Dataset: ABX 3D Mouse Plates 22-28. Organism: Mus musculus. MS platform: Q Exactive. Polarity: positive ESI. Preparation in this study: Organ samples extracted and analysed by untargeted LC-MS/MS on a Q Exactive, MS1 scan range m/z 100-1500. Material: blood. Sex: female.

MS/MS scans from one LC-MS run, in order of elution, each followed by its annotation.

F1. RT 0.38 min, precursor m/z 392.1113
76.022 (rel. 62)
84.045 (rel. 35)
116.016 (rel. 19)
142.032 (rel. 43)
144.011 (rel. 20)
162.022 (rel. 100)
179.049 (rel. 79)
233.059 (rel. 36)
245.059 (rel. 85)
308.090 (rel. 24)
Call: Likely formula C14H21N3O8S ([M+H]+, ion C14H22N3O8S+). Class: Carboxylic acids and derivatives.
Assigned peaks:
  m/z 308.090 C10H18N3O6S+
  m/z 245.059 C9H13N2O4S+
  m/z 233.059 C8H13N2O4S+
  m/z 162.022 C5H8NO3S+
  m/z 144.011 C5H6NO2S+
  m/z 142.032 C6H8NOS+
  m/z 116.016 C4H6NOS+
  m/z 84.045 C4H6NO+
  m/z 76.022 C2H6NS+
Ranked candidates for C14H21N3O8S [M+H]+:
  CC(=O)CC(=O)NC(CCC(=O)NC(CS)C(=O)NCC(=O)O)C(=O)O: 0.14
  none of these: 0.86

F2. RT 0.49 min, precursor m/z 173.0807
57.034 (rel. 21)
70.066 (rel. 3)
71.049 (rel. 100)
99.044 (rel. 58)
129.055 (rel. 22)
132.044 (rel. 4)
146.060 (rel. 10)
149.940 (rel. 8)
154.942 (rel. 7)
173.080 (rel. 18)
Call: Composition C8H13O4+; not identified further.
Assigned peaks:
  m/z 173.080 C8H13O4+ precursor
  m/z 129.055 C6H9O3+
  m/z 99.044 C5H7O2+
  m/z 71.049 C4H7O+
  m/z 57.034 C3H5O+
Ranked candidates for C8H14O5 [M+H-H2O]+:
  2,3-dihydroxypropyl 5-oxopentanoate, O=CCCCC(=O)OCC(O)CO: 0.22
  1,3-dihydroxypropan-2-yl 4-oxopentanoate, CC(=O)CCC(=O)OC(CO)CO: 0.03
  none of these: 0.75

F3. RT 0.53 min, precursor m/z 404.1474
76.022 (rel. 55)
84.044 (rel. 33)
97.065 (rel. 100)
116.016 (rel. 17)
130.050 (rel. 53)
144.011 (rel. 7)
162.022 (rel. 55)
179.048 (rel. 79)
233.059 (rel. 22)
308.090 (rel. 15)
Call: Likely formula C16H25N3O7S ([M+H]+, ion C16H26N3O7S+). Class: Carboxylic acids and derivatives.
Assigned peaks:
  m/z 308.090 C10H18N3O6S+
  m/z 233.059 C8H13N2O4S+
  m/z 162.022 C5H8NO3S+
  m/z 144.011 C5H6NO2S+
  m/z 130.050 C5H8NO3+
  m/z 116.016 C4H6NOS+
  m/z 97.065 C6H9O+
  m/z 84.044 C4H6NO+
  m/z 76.022 C2H6NS+

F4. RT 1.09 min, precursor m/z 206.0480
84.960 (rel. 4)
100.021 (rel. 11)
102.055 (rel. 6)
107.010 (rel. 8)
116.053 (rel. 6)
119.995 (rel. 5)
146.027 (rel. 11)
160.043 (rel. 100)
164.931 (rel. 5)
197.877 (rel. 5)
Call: Likely formula C7H11NO4S ([M+H]+, ion C7H12NO4S+). Class: Carboxylic acids and derivatives.
Assigned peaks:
  m/z 160.043 C6H10NO2S+
  m/z 146.027 C5H8NO2S+
  m/z 116.053 C5H10NS+
  m/z 102.055 C4H8NO2+
  m/z 100.021 C4H6NS+

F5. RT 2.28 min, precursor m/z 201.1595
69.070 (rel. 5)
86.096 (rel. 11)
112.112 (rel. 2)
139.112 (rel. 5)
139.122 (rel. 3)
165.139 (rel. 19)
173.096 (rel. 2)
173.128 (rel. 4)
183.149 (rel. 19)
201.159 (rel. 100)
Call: Likely formula C10H20N2O2 ([M+H]+, ion C10H21N2O2+).
Assigned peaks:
  m/z 201.159 C10H21N2O2+ precursor
  m/z 183.149 C10H19N2O+
  m/z 173.128 C8H17N2O2+
  m/z 165.139 C10H17N2+
  m/z 139.122 C8H15N2+
  m/z 139.112 C9H15O+
  m/z 112.112 C7H14N+
  m/z 86.096 C5H12N+
  m/z 69.070 C5H9+

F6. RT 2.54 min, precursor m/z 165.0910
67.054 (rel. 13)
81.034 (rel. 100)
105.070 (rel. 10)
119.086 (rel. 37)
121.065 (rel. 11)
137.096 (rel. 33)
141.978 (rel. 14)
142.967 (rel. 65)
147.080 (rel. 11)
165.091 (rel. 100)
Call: Composition C10H13O2+; not identified further.
Assigned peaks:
  m/z 165.091 C10H13O2+ precursor
  m/z 147.080 C10H11O+
  m/z 137.096 C9H13O+
  m/z 121.065 C8H9O+
  m/z 119.086 C9H11+
  m/z 105.070 C8H9+
  m/z 81.034 C5H5O+
  m/z 67.054 C5H7+

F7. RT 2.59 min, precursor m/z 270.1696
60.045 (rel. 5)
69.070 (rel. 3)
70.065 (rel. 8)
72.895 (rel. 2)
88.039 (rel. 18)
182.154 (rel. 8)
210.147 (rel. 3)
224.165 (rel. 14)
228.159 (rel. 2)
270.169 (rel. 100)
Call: Composition C14H24NO4+; not identified further.
Assigned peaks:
  m/z 270.169 C14H24NO4+ precursor
  m/z 228.159 C12H22NO3+
  m/z 224.165 C13H22NO2+
  m/z 182.154 C11H20NO+
  m/z 88.039 C3H6NO2+
  m/z 70.065 C4H8N+
  m/z 69.070 C5H9+
  m/z 60.045 C2H6NO+
Ranked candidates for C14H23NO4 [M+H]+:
  CC(C)=CCCC(C)=CCNC(CC(=O)O)C(=O)O: 0.24
  CCCCCC=CC=CCNC(CC(=O)O)C(=O)O: 0.15
  CC1C(N(CC(=O)O)CC(=O)O)CC2CC1C2(C)C: 0.04
  none of these: 0.57

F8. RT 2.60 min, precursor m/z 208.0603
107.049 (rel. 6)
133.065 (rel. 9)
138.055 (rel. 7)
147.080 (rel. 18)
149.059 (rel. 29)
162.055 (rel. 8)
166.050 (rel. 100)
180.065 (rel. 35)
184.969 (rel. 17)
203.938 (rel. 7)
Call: Composition C10H10NO4+; not identified further.
Assigned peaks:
  m/z 180.065 C9H10NO3+
  m/z 166.050 C8H8NO3+
  m/z 162.055 C9H8NO2+
  m/z 149.059 C9H9O2+
  m/z 138.055 C7H8NO2+
  m/z 133.065 C9H9O+
  m/z 107.049 C7H7O+

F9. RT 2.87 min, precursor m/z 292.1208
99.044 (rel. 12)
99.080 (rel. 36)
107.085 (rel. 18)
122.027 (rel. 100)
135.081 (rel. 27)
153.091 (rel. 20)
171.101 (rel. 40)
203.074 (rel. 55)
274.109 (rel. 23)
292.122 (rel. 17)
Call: Likely formula C12H21NO5S ([M+H]+, ion C12H22NO5S+). Class: Carboxylic acids and derivatives.
Assigned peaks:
  m/z 292.122 C12H22NO5S+ precursor
  m/z 274.109 C12H20NO4S+
  m/z 203.074 C9H15O3S+
  m/z 171.101 C9H15O3+
  m/z 153.091 C9H13O2+
  m/z 135.081 C9H11O+
  m/z 122.027 C3H8NO2S+
  m/z 107.085 C8H11+
  m/z 99.080 C6H11O+
  m/z 99.044 C5H7O2+

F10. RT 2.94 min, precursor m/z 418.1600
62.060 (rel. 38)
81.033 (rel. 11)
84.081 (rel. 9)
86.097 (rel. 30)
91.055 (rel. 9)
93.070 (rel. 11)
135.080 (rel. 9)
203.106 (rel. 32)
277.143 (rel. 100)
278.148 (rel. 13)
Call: Ion C20H24N3O7+; neutral C20H23N3O7, RDBE 11; structure open.
Assigned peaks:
  m/z 277.143 C16H21O4+
  m/z 203.106 C13H15O2+
  m/z 135.080 C9H11O+
  m/z 93.070 C7H9+
  m/z 91.055 C7H7+
  m/z 86.097 C5H12N+
  m/z 84.081 C5H10N+
  m/z 81.033 C5H5O+
  m/z 62.060 C2H8NO+

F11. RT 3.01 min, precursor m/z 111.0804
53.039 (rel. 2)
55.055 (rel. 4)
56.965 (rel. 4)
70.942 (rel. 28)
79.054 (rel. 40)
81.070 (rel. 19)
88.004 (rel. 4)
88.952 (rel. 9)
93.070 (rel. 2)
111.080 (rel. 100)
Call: Composition C7H11O+; not identified further.
Assigned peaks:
  m/z 111.080 C7H11O+ precursor
  m/z 93.070 C7H9+
  m/z 81.070 C6H9+
  m/z 79.054 C6H7+
  m/z 55.055 C4H7+
  m/z 53.039 C4H5+

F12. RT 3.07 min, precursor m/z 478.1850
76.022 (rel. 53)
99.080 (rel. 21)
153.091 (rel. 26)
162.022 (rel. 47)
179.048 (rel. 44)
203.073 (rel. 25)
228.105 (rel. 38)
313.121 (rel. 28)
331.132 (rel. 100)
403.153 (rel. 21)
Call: Likely formula C19H31N3O9S ([M+H]+, ion C19H32N3O9S+). Class: Carboxylic acids and derivatives.
Assigned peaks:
  m/z 403.153 C17H27N2O7S+
  m/z 331.132 C14H23N2O5S+
  m/z 313.121 C14H21N2O4S+
  m/z 228.105 C11H18NO2S+
  m/z 203.073 C9H15O3S+
  m/z 162.022 C5H8NO3S+
  m/z 153.091 C9H13O2+
  m/z 99.080 C6H11O+
  m/z 76.022 C2H6NS+
Ranked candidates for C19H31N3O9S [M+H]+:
  CCCCCC(=O)C(CC(=O)O)SCC(NC(=O)CCC(N)C(=O)O)C(=O)NCC(=O)O (in silico): 0.05
  NC(CCC(=O)NC(CSC1CC(=O)OC1CCCCCO)C(=O)NCC(=O)O)C(=O)O (in silico): 0.04
  CCCCCC(=O)CC(SCC(NC(=O)CCC(N)C(=O)O)C(=O)NCC(=O)O)C(=O)O (in silico): 0.03
  none of these: 0.88

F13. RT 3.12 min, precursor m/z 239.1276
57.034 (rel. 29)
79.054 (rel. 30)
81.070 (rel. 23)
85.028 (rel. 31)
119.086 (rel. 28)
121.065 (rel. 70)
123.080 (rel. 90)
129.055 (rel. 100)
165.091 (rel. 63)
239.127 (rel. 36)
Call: Composition C13H19O4+; not identified further.
Assigned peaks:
  m/z 239.127 C13H19O4+ precursor
  m/z 165.091 C10H13O2+
  m/z 129.055 C6H9O3+
  m/z 123.080 C8H11O+
  m/z 121.065 C8H9O+
  m/z 119.086 C9H11+
  m/z 85.028 C4H5O2+
  m/z 81.070 C6H9+
  m/z 79.054 C6H7+
  m/z 57.034 C3H5O+

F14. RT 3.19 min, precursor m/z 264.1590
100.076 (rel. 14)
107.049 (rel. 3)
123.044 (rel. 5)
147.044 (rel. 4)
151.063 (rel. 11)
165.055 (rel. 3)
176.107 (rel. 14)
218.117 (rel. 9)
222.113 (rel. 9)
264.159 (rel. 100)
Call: Composition C15H22NO3+; not identified further.
Assigned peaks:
  m/z 264.159 C15H22NO3+ precursor
  m/z 222.113 C12H16NO3+
  m/z 218.117 C13H16NO2+
  m/z 176.107 C11H14NO+
  m/z 165.055 C9H9O3+
  m/z 151.063 C8H9NO2+•
  m/z 147.044 C9H7O2+
  m/z 123.044 C7H7O2+
  m/z 107.049 C7H7O+
  m/z 100.076 C5H10NO+

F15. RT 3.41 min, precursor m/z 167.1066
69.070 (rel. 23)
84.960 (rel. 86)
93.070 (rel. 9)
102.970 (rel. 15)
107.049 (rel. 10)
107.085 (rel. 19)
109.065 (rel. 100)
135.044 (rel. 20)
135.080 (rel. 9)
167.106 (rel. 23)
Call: Composition C10H15O2+; not identified further.
Assigned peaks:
  m/z 167.106 C10H15O2+ precursor
  m/z 135.080 C9H11O+
  m/z 109.065 C7H9O+
  m/z 107.085 C8H11+
  m/z 107.049 C7H7O+
  m/z 93.070 C7H9+
  m/z 69.070 C5H9+

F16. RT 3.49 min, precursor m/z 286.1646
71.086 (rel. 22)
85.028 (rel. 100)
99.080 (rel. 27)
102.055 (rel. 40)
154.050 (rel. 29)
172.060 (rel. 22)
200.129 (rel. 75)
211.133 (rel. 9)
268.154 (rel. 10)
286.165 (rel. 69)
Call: Lipid: CAR 7:2;O (C14H23NO5, [M+H]+). Only the carbons, unsaturation and extra oxygens of the chain are known.
Assigned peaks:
  m/z 286.165 C14H24NO5+ precursor
  m/z 268.154 C14H22NO4+
  m/z 211.133 C12H19O3+
  m/z 200.129 C10H18NO3+
  m/z 172.060 C7H10NO4+
  m/z 154.050 C7H8NO3+
  m/z 102.055 C4H8NO2+
  m/z 99.080 C6H11O+
  m/z 85.028 C4H5O2+
  m/z 71.086 C5H11+

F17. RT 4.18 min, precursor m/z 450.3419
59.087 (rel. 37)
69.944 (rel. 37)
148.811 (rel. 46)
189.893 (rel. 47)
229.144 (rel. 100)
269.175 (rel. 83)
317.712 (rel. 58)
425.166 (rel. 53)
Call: No annotation.

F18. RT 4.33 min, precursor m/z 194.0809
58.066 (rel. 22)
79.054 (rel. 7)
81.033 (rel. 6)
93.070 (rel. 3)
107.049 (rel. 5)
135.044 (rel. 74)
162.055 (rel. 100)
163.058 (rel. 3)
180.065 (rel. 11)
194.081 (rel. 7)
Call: Likely formula C10H11NO3 ([M+H]+, ion C10H12NO3+).
Assigned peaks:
  m/z 194.081 C10H12NO3+ precursor
  m/z 180.065 C9H10NO3+
  m/z 162.055 C9H8NO2+
  m/z 135.044 C8H7O2+
  m/z 107.049 C7H7O+
  m/z 81.033 C5H5O+
  m/z 79.054 C6H7+
  m/z 58.066 C3H8N+

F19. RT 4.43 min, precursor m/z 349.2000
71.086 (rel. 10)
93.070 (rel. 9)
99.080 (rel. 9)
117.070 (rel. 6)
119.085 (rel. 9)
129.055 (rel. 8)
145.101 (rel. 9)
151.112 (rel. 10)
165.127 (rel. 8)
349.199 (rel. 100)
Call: Composition C20H29O5+; not identified further.
Assigned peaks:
  m/z 349.199 C20H29O5+ precursor
  m/z 165.127 C11H17O+
  m/z 151.112 C10H15O+
  m/z 145.101 C11H13+
  m/z 129.055 C6H9O3+
  m/z 119.085 C9H11+
  m/z 117.070 C9H9+
  m/z 99.080 C6H11O+
  m/z 93.070 C7H9+
  m/z 71.086 C5H11+

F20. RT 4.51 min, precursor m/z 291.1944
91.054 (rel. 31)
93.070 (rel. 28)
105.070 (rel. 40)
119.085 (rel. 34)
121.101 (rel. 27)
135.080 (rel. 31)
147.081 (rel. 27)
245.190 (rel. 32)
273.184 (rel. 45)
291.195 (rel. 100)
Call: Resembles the [M+H-2H2O]+ spectrum of FA 18:2;O3 (m/z 293.2111); the precursor differs by -H2. (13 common, 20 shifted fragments) Ion formula C18H27O3+. The scaffold is a hypothesis.
Assigned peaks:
  m/z 291.195 C18H27O3+ precursor
  m/z 273.184 C18H25O2+
  m/z 245.190 C17H25O+
  m/z 147.081 C10H11O+
  m/z 135.080 C9H11O+
  m/z 121.101 C9H13+
  m/z 119.085 C9H11+
  m/z 105.070 C8H9+
  m/z 93.070 C7H9+
  m/z 91.054 C7H7+

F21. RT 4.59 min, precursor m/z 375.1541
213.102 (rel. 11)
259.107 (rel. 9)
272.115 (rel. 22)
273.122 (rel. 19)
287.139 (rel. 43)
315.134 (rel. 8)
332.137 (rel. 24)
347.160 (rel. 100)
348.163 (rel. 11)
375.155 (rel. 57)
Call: Likely formula C19H22N2O6 ([M+H]+, ion C19H23N2O6+).
Assigned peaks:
  m/z 375.155 C19H23N2O6+ precursor
  m/z 347.160 C18H23N2O5+
  m/z 332.137 C17H20N2O5+•
  m/z 315.134 C17H19N2O4+
  m/z 287.139 C16H19N2O3+
  m/z 273.122 C15H17N2O3+
  m/z 272.115 C15H16N2O3+•
  m/z 259.107 C14H15N2O3+
  m/z 213.102 C13H13N2O+
Ranked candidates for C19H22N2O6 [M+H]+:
  Cc1c(C=O)[nH]c(Cc2[nH]c(C=O)c(C)c2CCC(=O)O)c1CCC(=O)O: 0.27
  COC(=O)CCc1c(C=O)[nH]c(C=C2NC(=O)C(CCC(=O)O)=C2C)c1C (in silico): 0.04
  COC(=O)CCc1c(C=C2NC(=O)C(C)=C2CCC(=O)O)[nH]c(C=O)c1C (in silico): 0.03
  none of these: 0.66

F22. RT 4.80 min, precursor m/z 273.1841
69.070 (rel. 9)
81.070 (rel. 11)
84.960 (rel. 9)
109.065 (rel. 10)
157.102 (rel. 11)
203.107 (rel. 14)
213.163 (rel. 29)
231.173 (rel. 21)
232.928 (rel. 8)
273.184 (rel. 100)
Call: Composition C18H25O2+; not identified further.
Assigned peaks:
  m/z 273.184 C18H25O2+ precursor
  m/z 231.173 C16H23O+
  m/z 213.163 C16H21+
  m/z 203.107 C13H15O2+
  m/z 157.102 C12H13+
  m/z 109.065 C7H9O+
  m/z 81.070 C6H9+
  m/z 69.070 C5H9+

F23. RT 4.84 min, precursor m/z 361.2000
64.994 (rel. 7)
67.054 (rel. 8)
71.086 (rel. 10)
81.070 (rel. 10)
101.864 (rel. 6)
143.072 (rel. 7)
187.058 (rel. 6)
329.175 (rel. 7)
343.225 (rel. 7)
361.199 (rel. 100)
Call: Composition C21H29O5+; not identified further.
Assigned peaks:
  m/z 361.199 C21H29O5+ precursor
  m/z 329.175 C20H25O4+
  m/z 81.070 C6H9+
  m/z 71.086 C5H11+
  m/z 67.054 C5H7+
Ranked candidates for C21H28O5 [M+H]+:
  C=CC(C)=CC(=O)OCC12CCC(C)=CC1OC1CC(O)C2(C)C12CO2: 0.09
  CC=CC=CC(=O)OC1C=C2COC(=O)C2(O)C2(C)CCCC(C)(C)C12: 0.03
  none of these: 0.88

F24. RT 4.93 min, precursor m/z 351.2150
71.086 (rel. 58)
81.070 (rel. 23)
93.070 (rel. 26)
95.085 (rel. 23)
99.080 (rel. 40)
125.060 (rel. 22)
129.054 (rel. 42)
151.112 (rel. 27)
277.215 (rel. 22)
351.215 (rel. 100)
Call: Composition C20H31O5+; not identified further.
Assigned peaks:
  m/z 351.215 C20H31O5+ precursor
  m/z 151.112 C10H15O+
  m/z 129.054 C6H9O3+
  m/z 125.060 C7H9O2+
  m/z 99.080 C6H11O+
  m/z 95.085 C7H11+
  m/z 93.070 C7H9+
  m/z 81.070 C6H9+
  m/z 71.086 C5H11+

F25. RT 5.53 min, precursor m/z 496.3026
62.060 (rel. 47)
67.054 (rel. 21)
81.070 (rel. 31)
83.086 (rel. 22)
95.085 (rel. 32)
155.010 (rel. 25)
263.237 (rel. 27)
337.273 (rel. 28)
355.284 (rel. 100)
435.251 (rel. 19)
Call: Composition C23H47NO8P+; not identified further. Class: Glycerophospholipids.
Assigned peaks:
  m/z 435.251 C21H40O7P+
  m/z 355.284 C21H39O4+
  m/z 337.273 C21H37O3+
  m/z 263.237 C18H31O+
  m/z 155.010 C3H8O5P+
  m/z 95.085 C7H11+
  m/z 83.086 C6H11+
  m/z 81.070 C6H9+
  m/z 67.054 C5H7+
  m/z 62.060 C2H8NO+

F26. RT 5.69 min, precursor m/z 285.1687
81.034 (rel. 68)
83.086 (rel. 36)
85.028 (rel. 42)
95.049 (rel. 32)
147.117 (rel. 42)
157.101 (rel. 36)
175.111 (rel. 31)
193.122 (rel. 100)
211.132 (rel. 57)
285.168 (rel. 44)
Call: Composition C15H25O5+; not identified further. Class: Fatty Acyls.
Assigned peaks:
  m/z 285.168 C15H25O5+ precursor
  m/z 211.132 C12H19O3+
  m/z 193.122 C12H17O2+
  m/z 175.111 C12H15O+
  m/z 157.101 C12H13+
  m/z 147.117 C11H15+
  m/z 95.049 C6H7O+
  m/z 85.028 C4H5O2+
  m/z 83.086 C6H11+
  m/z 81.034 C5H5O+

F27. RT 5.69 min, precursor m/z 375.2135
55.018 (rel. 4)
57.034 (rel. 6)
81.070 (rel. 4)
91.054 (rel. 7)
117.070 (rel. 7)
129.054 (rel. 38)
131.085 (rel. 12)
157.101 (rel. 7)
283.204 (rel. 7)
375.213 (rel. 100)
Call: Likely formula C20H32O5 ([M+Na]+, ion C20H32NaO5+).
Assigned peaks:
  m/z 375.213 C20H32NaO5+ precursor
  m/z 283.204 C20H27O+
  m/z 157.101 C12H13+
  m/z 131.085 C10H11+
  m/z 129.054 C6H9O3+
  m/z 117.070 C9H9+
  m/z 91.054 C7H7+
  m/z 81.070 C6H9+
  m/z 57.034 C3H5O+
  m/z 55.018 C3H3O+
Ranked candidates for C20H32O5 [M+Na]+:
  Thromboxane A2, CCCCCC(O)C=CC1OC2CC(O2)C1CC=CCCCC(=O)O: 0.16
  none of these: 0.84

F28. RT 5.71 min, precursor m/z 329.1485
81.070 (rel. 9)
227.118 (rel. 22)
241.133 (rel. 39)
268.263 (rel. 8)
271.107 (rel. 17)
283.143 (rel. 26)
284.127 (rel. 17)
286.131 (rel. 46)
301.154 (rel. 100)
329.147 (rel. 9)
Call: Likely formula C18H20N2O4 ([M+H]+, ion C18H21N2O4+).
Assigned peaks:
  m/z 329.147 C18H21N2O4+ precursor
  m/z 301.154 C17H21N2O3+
  m/z 286.131 C16H18N2O3+•
  m/z 284.127 C17H18NO3+
  m/z 283.143 C17H19N2O2+
  m/z 271.107 C15H15N2O3+
  m/z 241.133 C15H17N2O+
  m/z 227.118 C14H15N2O+
  m/z 81.070 C6H9+
Ranked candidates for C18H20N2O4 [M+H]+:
  C=CC1=C(C)C(=Cc2[nH]c(C=O)c(CCC(=O)OC)c2C)NC1=O: 0.07
  C=CC1=C(C)C(=O)NC1=Cc1[nH]c(C=O)c(CCC(=O)OC)c1C: 0.06
  CCC1=C(C)C(=O)n2c1cc1c(C)c(CCC(=O)O)c(C)n1c2=O: 0.04
  CCC1=C(C)C(=O)n2c1cc1c(C)c(CC(=O)OC)c(C)n1c2=O: 0.03
  CCC1=C2CCc3c([nH]c(C=O)c3CCC(=O)OC)C=C2NC1=O: 0.03
  none of these: 0.77

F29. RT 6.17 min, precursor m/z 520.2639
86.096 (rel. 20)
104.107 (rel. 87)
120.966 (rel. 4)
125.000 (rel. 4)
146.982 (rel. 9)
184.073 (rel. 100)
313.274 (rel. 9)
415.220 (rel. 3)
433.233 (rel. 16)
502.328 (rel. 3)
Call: Composition C22H44NNaO9P+; not identified further. Class: Glycerophospholipids.
Assigned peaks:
  m/z 313.274 C19H37O3+
  m/z 146.982 C2H5NaO4P+
  m/z 104.107 C5H14NO+
  m/z 86.096 C5H12N+

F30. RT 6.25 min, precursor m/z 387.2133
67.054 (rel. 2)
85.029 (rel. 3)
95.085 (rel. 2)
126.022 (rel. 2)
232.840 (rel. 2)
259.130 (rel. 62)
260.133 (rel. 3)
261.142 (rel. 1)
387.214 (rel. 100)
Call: Likely formula C21H32O5 ([M+Na]+, ion C21H32NaO5+).
Assigned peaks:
  m/z 387.214 C21H32NaO5+ precursor
  m/z 259.130 C14H20NaO3+
  m/z 85.029 C4H5O2+

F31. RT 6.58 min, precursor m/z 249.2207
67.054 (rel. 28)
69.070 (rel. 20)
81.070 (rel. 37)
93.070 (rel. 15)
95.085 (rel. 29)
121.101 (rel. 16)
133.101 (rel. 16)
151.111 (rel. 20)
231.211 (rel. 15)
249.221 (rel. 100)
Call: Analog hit: FA 18:3;O | [M+H-H2O]+ | delta -27.9949 | -CO. (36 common, 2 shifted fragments) That gives C17H29O+.
Assigned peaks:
  m/z 249.221 C17H29O+ precursor
  m/z 231.211 C17H27+
  m/z 151.111 C10H15O+
  m/z 133.101 C10H13+
  m/z 121.101 C9H13+
  m/z 95.085 C7H11+
  m/z 93.070 C7H9+
  m/z 81.070 C6H9+
  m/z 69.070 C5H9+
  m/z 67.054 C5H7+

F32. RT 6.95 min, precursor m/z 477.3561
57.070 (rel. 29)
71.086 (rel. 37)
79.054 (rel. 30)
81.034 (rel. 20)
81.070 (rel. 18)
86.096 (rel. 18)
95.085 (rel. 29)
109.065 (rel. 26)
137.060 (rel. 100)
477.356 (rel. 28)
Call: Precursor ion composition C29H49O5+; no structure assigned.
Assigned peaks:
  m/z 477.356 C29H49O5+ precursor
  m/z 137.060 C8H9O2+
  m/z 109.065 C7H9O+
  m/z 95.085 C7H11+
  m/z 81.070 C6H9+
  m/z 81.034 C5H5O+
  m/z 79.054 C6H7+
  m/z 71.086 C5H11+
  m/z 57.070 C4H9+

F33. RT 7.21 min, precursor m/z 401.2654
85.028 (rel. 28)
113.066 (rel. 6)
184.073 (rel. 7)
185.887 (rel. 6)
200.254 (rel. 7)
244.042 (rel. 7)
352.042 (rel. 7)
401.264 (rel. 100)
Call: Composition C23H38NaO4+; not identified further. Another ion of the same compound would help confirm this.
Assigned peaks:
  m/z 401.264 C23H38NaO4+ precursor
  m/z 184.073 C9H12O4+•
  m/z 85.028 C4H5O2+

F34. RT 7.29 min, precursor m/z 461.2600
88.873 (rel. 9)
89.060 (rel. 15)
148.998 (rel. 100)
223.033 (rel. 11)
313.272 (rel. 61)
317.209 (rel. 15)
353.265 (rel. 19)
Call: Likely formula C21H43O7P ([M+Na]+, ion C21H43NaO7P+). Class: Glycerophospholipids.
Assigned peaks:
  m/z 353.265 C19H38NaO4+
  m/z 313.272 C19H37O3+
  m/z 148.998 C2H7NaO4P+
  m/z 89.060 C4H9O2+
Ranked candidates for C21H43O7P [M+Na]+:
  CCCCCCCCCCCCCCCC(=O)OCC(O)COP(=O)(OC)OC: 0.32
  CCCCCCCCCCCCCCCC(=O)OCC(O)COP(=O)(O)OCC: 0.22
  none of these: 0.46

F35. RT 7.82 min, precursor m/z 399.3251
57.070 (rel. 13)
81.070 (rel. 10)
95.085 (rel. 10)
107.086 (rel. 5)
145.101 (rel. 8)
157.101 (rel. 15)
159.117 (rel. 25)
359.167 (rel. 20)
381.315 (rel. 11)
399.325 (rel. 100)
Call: Composition C27H43O2+; not identified further. Class: Steroids and steroid derivatives.
Assigned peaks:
  m/z 399.325 C27H43O2+ precursor
  m/z 381.315 C27H41O+
  m/z 159.117 C12H15+
  m/z 157.101 C12H13+
  m/z 145.101 C11H13+
  m/z 107.086 C8H11+
  m/z 95.085 C7H11+
  m/z 81.070 C6H9+
  m/z 57.070 C4H9+

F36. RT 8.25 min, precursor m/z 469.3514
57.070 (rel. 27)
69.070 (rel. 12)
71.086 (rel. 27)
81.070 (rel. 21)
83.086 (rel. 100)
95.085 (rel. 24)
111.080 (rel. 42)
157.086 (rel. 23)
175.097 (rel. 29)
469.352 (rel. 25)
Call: Ion formula probably C27H49O6+.
Assigned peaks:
  m/z 469.352 C27H49O6+ precursor
  m/z 175.097 C8H15O4+
  m/z 157.086 C8H13O3+
  m/z 111.080 C7H11O+
  m/z 95.085 C7H11+
  m/z 83.086 C6H11+
  m/z 81.070 C6H9+
  m/z 71.086 C5H11+
  m/z 69.070 C5H9+
  m/z 57.070 C4H9+
